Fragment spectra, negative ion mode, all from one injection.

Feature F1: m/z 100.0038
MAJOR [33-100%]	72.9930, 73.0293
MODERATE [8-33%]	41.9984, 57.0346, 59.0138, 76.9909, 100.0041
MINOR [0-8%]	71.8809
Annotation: Ion C3H2NO3-, likely [M-H]- of C3H3NO3; structure open. Confidence 0.98. It comes off at 165 s. Collision energy 30.
Ranked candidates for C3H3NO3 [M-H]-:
- 0.15 2-cyano-2-hydroxyacetic acid, N#CC(O)C(=O)O (in silico)
- 0.05 [C-]#[N+]C(O)C(=O)O (in silico)
- 0.80 none of these
Peak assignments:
- m/z 41.9984 CNO- (loss of C2H2O2)
- m/z 72.9930 C2HO3- (loss of HCN)
- m/z 100.0041 precursor

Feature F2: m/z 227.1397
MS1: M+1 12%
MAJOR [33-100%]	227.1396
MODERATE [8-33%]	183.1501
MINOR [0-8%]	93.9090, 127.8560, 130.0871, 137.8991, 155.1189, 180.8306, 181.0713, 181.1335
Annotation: Ion formula C11H19N2O3-; adduct and structure open. Likely class: Carboxylic acids and derivatives. Confidence 1.00. It comes off at 161 s. Collision energy 30.
Peak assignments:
- m/z 130.0871 C6H12NO2- (loss of C5H7NO)
- m/z 155.1189 C8H15N2O- (loss of C3H4O2)
- m/z 181.1335 C10H17N2O- (loss of CH2O2)
- m/z 183.1501 C10H19N2O- (loss of CO2)
- m/z 227.1396 precursor

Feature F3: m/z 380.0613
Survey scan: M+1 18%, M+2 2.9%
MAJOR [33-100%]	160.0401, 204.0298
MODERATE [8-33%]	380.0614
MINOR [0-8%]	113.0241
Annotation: Ion C16H14NO10-, likely [M-H]- of C16H15NO10; structure open. Likely class: Organooxygen compounds. Confidence 0.99. It comes off at 179 s. Collision energy 30.
Peak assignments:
- m/z 113.0241 C5H5O3-
- m/z 160.0401 C9H6NO2-
- m/z 204.0298 C10H6NO4- (loss of C6H8O6)
- m/z 380.0614 precursor

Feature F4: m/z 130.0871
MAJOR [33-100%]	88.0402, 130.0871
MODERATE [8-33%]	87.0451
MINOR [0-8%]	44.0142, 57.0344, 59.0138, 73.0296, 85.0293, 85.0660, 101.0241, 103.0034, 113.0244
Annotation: Ion formula C6H12NO2-; adduct and structure open. Likely class: Carboxylic acids and derivatives. Possibly formed in the source. Confidence 1.00. It comes off at 149 s. Collision energy 30.
Peak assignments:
- m/z 44.0142 CH2NO- (loss of C5H10O)
- m/z 57.0344 C3H5O- (loss of C3H7NO)
- m/z 59.0138 C2H3O2- (loss of C4H9N)
- m/z 73.0296 C3H5O2- (loss of C3H7N)
- m/z 85.0293 C4H5O2- (loss of C2H7N)
- m/z 85.0660 C5H9O- (loss of CH3NO)
- m/z 87.0451 C4H7O2- (loss of C2H5N)
- m/z 88.0402 C3H6NO2- (loss of C3H6)
- m/z 130.0871 precursor

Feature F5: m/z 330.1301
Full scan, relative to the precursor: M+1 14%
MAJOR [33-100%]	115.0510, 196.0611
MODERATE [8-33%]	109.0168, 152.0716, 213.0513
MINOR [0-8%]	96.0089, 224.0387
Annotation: Ion C13H20N3O7-, likely [M-H]- of C13H21N3O7; structure open. Likely class: Carboxylic acids and derivatives. Confidence 0.99. It comes off at 178 s. Collision energy 30.
Ranked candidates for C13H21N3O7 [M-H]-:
- 0.09 CC(NC=O)C(=O)NC(CC(=O)O)C(=O)NC(C(=O)O)C(C)C (in silico)
- 0.03 CC(=O)NCC(=O)NC(CC(=O)O)C(=O)NC(C(=O)O)C(C)C (in silico)
- 0.88 none of these
Peak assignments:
- m/z 96.0089 C4H2NO2-
- m/z 109.0168 C5H3NO2-•
- m/z 115.0510 C4H7N2O2-
- m/z 152.0716 C8H10NO2- (loss of C5H10N2O5)
- m/z 196.0611 C9H10NO4- (loss of C4H10N2O3)
- m/z 213.0513 C8H9N2O5- (loss of C5H11NO2)

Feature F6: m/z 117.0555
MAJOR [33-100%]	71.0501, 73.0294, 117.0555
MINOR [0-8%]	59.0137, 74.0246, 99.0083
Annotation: Ion formula C5H9O3-; adduct and structure open. Confidence 1.00. It comes off at 177 s. Collision energy 30.
Peak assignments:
- m/z 59.0137 C2H3O2- (loss of C3H6O)
- m/z 71.0501 C4H7O- (loss of CH2O2)
- m/z 73.0294 C3H5O2- (loss of C2H4O)
- m/z 117.0555 precursor

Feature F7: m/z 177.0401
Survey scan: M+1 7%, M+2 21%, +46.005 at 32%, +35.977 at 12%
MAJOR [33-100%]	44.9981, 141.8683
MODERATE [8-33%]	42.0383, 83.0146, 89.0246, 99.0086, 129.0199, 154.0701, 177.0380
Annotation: Ion formula C6H9O6-; adduct and structure open. Confidence 1.00. It comes off at 165 s. Collision energy 30.
Peak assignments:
- m/z 44.9981 CHO2- (loss of C5H8O4)
- m/z 83.0146 C4H3O2- (loss of C2H6O4)
- m/z 89.0246 C3H5O3- (loss of C3H4O3)
- m/z 99.0086 C4H3O3- (loss of C2H6O3)
- m/z 129.0199 C5H5O4- (loss of CH4O2)

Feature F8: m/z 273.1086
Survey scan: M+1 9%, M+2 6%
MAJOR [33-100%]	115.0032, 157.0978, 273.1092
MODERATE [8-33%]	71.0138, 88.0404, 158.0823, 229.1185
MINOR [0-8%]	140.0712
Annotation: Ion formula C11H17N2O6-; adduct and structure open. Confidence 1.00. It comes off at 165 s. Collision energy 30.
Peak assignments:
- m/z 71.0138 C3H3O2-
- m/z 88.0404 C3H6NO2- (loss of C8H11NO4)
- m/z 115.0032 C4H3O4- (loss of C7H14N2O2)
- m/z 140.0712 C7H10NO2- (loss of C4H7NO4)
- m/z 157.0978 C7H13N2O2- (loss of C4H4O4)
- m/z 158.0823 C7H12NO3- (loss of C4H5NO3)
- m/z 229.1185 C10H17N2O4- (loss of CO2)
- m/z 273.1092 precursor

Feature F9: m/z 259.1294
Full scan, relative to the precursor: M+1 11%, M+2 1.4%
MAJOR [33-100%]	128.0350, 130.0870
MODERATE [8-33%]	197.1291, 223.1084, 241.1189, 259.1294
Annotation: Ion formula C11H19N2O5-; adduct and structure open. Likely class: Carboxylic acids and derivatives. Confidence 1.00. It comes off at 184 s. Collision energy 30.
Peak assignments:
- m/z 128.0350 C5H6NO3- (loss of C6H13NO2)
- m/z 130.0870 C6H12NO2- (loss of C5H7NO3)
- m/z 197.1291 C10H17N2O2- (loss of CH2O3)
- m/z 223.1084 C11H15N2O3- (loss of 2 H2O)
- m/z 241.1189 C11H17N2O4- (loss of H2O)
- m/z 259.1294 precursor

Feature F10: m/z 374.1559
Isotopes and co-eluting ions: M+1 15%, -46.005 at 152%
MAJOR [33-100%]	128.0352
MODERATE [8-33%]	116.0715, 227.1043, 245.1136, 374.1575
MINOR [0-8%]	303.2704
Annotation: Ion formula C15H24N3O8-; adduct and structure open. Likely class: Carboxylic acids and derivatives. Confidence 1.00. It comes off at 145 s. Collision energy 30.
Peak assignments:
- m/z 116.0715 C5H10NO2-
- m/z 128.0352 C5H6NO3-
- m/z 245.1136 C10H17N2O5- (loss of C5H7NO3)
- m/z 374.1575 precursor

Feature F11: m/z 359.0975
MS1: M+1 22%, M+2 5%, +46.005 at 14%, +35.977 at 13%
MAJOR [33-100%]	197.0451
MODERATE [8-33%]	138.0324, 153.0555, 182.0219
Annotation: Ion C15H19O10-, likely [M-H]- of C15H20O10; structure open. Confidence 0.99. It comes off at 180 s. Collision energy 30.
Ranked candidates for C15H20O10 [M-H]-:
- 0.19 Glucosyringic acid, COc1cc(C(=O)O)cc(OC)c1OC1OC(CO)C(O)C(O)C1O
- 0.81 none of these
Peak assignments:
- m/z 153.0555 C8H9O3-
- m/z 182.0219 C8H6O5-•
- m/z 197.0451 C9H9O5- (loss of C6H10O5)

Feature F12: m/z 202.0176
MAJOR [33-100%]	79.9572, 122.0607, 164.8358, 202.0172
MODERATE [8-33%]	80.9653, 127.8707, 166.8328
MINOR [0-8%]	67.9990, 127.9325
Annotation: Ion C7H8NO4S-, likely [M-H]- of C7H9NO4S; structure open. Confidence 0.99. It comes off at 169 s. Collision energy 30.
Peak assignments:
- m/z 80.9653 HO3S- (loss of C7H7NO)
- m/z 122.0607 C7H8NO- (loss of SO3)
- m/z 202.0172 precursor

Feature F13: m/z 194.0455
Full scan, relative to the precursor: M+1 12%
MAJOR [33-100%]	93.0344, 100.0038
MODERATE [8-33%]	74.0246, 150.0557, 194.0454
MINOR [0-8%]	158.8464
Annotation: [M-H]- of 4-Hydroxyhippuric acid (C9H9NO4); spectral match. O=C(O)CNC(=O)c1ccc(O)cc1. Compound class: Benzenoids > Benzene and substituted derivatives. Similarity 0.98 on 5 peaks. It comes off at 167 s. Collision energy 30.
Peak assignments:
- m/z 74.0246 C2H4NO2- glycinate
- m/z 93.0344 C6H5O- from *c1ccc(O)cc1
- m/z 100.0038 C3H2NO3- (loss of C6H6O)
- m/z 150.0557 C8H8NO2- (loss of CO2)
- m/z 194.0454 precursor

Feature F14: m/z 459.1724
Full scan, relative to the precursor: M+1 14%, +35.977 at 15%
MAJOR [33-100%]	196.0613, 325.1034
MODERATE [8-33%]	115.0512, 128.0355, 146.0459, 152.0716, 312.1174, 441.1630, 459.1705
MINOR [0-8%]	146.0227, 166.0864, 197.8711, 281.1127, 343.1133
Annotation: Ion C18H27N4O10-, likely [M-H]- of C18H28N4O10; structure open. Likely class: Polypeptides. Confidence 0.99. It comes off at 170 s. Collision energy 30.
Ranked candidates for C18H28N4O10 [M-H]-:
- 0.44 CC(=O)NCC(=O)NC(CC(=O)O)C(=O)NC(C(=O)NC(CCC(=O)O)C(=O)O)C(C)C
- 0.56 none of these
Peak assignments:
- m/z 115.0512 C4H7N2O2-
- m/z 128.0355 C5H6NO3-
- m/z 146.0459 C5H8NO4-
- m/z 152.0716 C8H10NO2-
- m/z 166.0864 C9H12NO2-
- m/z 196.0613 C9H10NO4-
- m/z 325.1034 C14H17N2O7- (loss of C4H10N2O3)
- m/z 343.1133 C14H19N2O8- (loss of C4H8N2O2)
- m/z 441.1630 C18H25N4O9- (loss of H2O)
- m/z 459.1705 precursor

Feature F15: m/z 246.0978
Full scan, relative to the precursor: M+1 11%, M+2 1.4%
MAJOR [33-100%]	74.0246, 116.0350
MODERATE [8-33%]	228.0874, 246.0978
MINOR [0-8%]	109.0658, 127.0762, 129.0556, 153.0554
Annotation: Ion C10H16NO6-, likely [M-H]- of C10H17NO6; structure open. Likely class: Carboxylic acids and derivatives. Confidence 1.00. It comes off at 144 s. Collision energy 30.
Ranked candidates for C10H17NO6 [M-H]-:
- 0.21 O=C(O)CCCCC(O)CC(=O)NCC(=O)O (in silico)
- 0.79 none of these
Peak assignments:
- m/z 74.0246 C2H4NO2- (loss of C8H12O4)
- m/z 109.0658 C7H9O- (loss of C3H7NO5)
- m/z 116.0350 C4H6NO3- (loss of C6H10O3)
- m/z 127.0762 C7H11O2- (loss of C3H5NO4)
- m/z 129.0556 C6H9O3- (loss of C4H7NO3)
- m/z 228.0874 C10H14NO5- (loss of H2O)
- m/z 246.0978 precursor

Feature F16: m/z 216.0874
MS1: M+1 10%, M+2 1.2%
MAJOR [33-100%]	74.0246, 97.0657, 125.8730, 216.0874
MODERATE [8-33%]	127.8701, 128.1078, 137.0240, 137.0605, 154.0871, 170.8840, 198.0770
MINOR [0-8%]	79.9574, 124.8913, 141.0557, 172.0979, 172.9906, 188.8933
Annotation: Ion C9H14NO5-, likely [M-H]- of C9H15NO5; structure open. Likely class: Carboxylic acids and derivatives. Confidence 1.00. It comes off at 181 s. Collision energy 30.
Ranked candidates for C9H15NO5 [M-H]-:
- 0.20 O=C(O)CCCCCC(=O)NCC(=O)O (in silico)
- 0.80 none of these
Peak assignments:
- m/z 74.0246 C2H4NO2- (loss of C7H10O3)
- m/z 97.0657 C6H9O- (loss of C3H5NO4)
- m/z 128.1078 C7H14NO- (loss of C2O4)
- m/z 137.0240 C7H5O3- (loss of C2H9NO2)
- m/z 137.0605 C8H9O2- (loss of CH5NO3)
- m/z 141.0557 C7H9O3- (loss of C2H5NO2)
- m/z 154.0871 C8H12NO2- (loss of CH2O3)
- m/z 172.0979 C8H14NO3- (loss of CO2)
- m/z 198.0770 C9H12NO4- (loss of H2O)
- m/z 216.0874 precursor

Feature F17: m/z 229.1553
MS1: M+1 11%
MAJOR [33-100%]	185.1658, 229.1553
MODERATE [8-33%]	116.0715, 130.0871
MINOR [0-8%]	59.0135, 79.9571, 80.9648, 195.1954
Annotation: Ion C11H21N2O3-, likely [M-H]- of C11H22N2O3; structure open. Likely class: Carboxylic acids and derivatives. Confidence 0.99. It comes off at 183 s. Collision energy 30.
Ranked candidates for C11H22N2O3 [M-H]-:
- 0.24 Valylleucine, CC(C)CC(NC(=O)C(N)C(C)C)C(=O)O
- 0.15 ValylIsoleucine, CCC(C)C(NC(=O)C(N)C(C)C)C(=O)O
- 0.03 Leucylvaline, CC(C)CC(N)C(=O)NC(C(=O)O)C(C)C
- 0.58 none of these
Peak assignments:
- m/z 116.0715 C5H10NO2- (loss of C6H11NO)
- m/z 130.0871 C6H12NO2- (loss of C5H9NO)
- m/z 185.1658 C10H21N2O- (loss of CO2)
- m/z 229.1553 precursor

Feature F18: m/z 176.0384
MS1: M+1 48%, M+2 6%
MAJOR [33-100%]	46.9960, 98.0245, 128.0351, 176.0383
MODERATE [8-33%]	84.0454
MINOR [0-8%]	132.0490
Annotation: C6H11NO3S, seen as [M-H]-. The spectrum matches N-formyl-l-methionine, CSCCC(NC=O)C(=O)O (MSI level 2). Compound class: Carboxylic acids and derivatives. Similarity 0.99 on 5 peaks. It comes off at 180 s. Collision energy 30.
Peak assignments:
- m/z 46.9960 CH3S- (loss of C5H7NO3)
- m/z 84.0454 C4H6NO- (loss of C2H4O2S)
- m/z 98.0245 C4H4NO2- (loss of C2H6OS)
- m/z 128.0351 C5H6NO3- (loss of CH4S)
- m/z 132.0490 C5H10NOS- (loss of CO2)
- m/z 176.0383 precursor

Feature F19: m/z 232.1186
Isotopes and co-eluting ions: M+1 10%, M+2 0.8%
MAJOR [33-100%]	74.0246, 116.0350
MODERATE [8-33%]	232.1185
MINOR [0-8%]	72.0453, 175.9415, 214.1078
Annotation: Ion C10H18NO5-, likely [M-H]- of C10H19NO5; structure open. Likely class: Carboxylic acids and derivatives. Confidence 1.00. It comes off at 151 s. Collision energy 30.
Ranked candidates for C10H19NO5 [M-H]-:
- 0.05 O=C(O)CNC(=O)CC(O)CCCCCO (in silico)
- 0.04 CC(O)CCCC(O)CC(=O)NCC(=O)O (in silico)
- 0.03 CCCCC(O)C(O)CC(=O)NCC(=O)O (in silico)
- 0.88 none of these
Peak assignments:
- m/z 74.0246 C2H4NO2- (loss of C8H14O3)
- m/z 116.0350 C4H6NO3- (loss of C6H12O2)
- m/z 232.1185 precursor

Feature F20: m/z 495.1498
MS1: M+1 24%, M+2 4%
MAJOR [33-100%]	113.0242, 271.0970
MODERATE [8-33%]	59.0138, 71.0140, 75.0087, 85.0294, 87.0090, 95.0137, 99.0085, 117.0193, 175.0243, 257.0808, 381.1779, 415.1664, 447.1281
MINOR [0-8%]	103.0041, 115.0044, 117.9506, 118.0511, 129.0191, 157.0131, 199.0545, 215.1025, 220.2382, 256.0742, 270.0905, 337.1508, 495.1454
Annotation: Ion C23H27O12-, likely [M-H]- of C23H28O12; structure open. Confidence 0.99. It comes off at 182 s. Collision energy 30.
Ranked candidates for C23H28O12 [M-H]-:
- 0.07 COc1cc(C(CO)C(O)c2ccc(OC3OC(C(=O)O)C(O)C(O)C3O)c(OC)c2)ccc1O (in silico)
- 0.06 COc1cc(C(O)C(CO)c2ccc(OC3OC(C(=O)O)C(O)C(O)C3O)c(OC)c2)ccc1O (in silico)
- 0.87 none of these
Peak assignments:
- m/z 59.0138 C2H3O2-
- m/z 71.0140 C3H3O2-
- m/z 75.0087 C2H3O3-
- m/z 85.0294 C4H5O2-
- m/z 87.0090 C3H3O3-
- m/z 95.0137 C5H3O2-
- m/z 99.0085 C4H3O3-
- m/z 103.0041 C3H3O4-
- m/z 113.0242 C5H5O3-
- m/z 115.0044 C4H3O4-
- m/z 117.0193 C4H5O4-
- m/z 129.0191 C5H5O4-
- m/z 157.0131 C6H5O5-
- m/z 175.0243 C6H7O6-
- m/z 257.0808 C15H13O4-
- m/z 271.0970 C16H15O4-
- m/z 447.1281 C22H23O10- (loss of CH4O2)
- m/z 495.1454 precursor

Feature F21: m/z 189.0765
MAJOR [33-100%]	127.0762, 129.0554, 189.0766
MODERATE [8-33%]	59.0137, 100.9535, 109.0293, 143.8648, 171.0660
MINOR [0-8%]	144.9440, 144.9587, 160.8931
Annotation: Ion formula C8H13O5-; adduct and structure open. Confidence 1.00. It comes off at 184 s. Collision energy 30.
Peak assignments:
- m/z 59.0137 C2H3O2- (loss of C6H10O3)
- m/z 109.0293 C6H5O2- (loss of C2H8O3)
- m/z 127.0762 C7H11O2- (loss of CH2O3)
- m/z 129.0554 C6H9O3- (loss of C2H4O2)
- m/z 171.0660 C8H11O4- (loss of H2O)
- m/z 189.0766 precursor

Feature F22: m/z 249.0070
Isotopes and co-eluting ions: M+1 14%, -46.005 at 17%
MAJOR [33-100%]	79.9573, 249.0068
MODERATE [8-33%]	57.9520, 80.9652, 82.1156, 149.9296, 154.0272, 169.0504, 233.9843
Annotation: Ion formula C8H9O7S-; adduct and structure open. Likely class: Organic sulfuric acids and derivatives. Confidence 1.00. It comes off at 175 s. Collision energy 30.
Peak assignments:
- m/z 80.9652 HO3S- (loss of C8H8O4)
- m/z 154.0272 C7H6O4-•
- m/z 169.0504 C8H9O4- (loss of SO3)
- m/z 233.9843 C7H6O7S-•
- m/z 249.0068 precursor

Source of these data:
Organism or sample type: Mus musculus
Instrument: Thermo Orbitrap Exploris 120
Preparation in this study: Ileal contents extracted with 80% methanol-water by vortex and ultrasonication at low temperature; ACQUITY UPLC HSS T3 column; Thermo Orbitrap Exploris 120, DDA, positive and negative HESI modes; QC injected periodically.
Sample metadata: treatment: saline control (gavage); material: ileal contents; time: 8 weeks; strain: C57BL/6J; extract: 80% methanol-water; dose: 0 mg/kg
Study: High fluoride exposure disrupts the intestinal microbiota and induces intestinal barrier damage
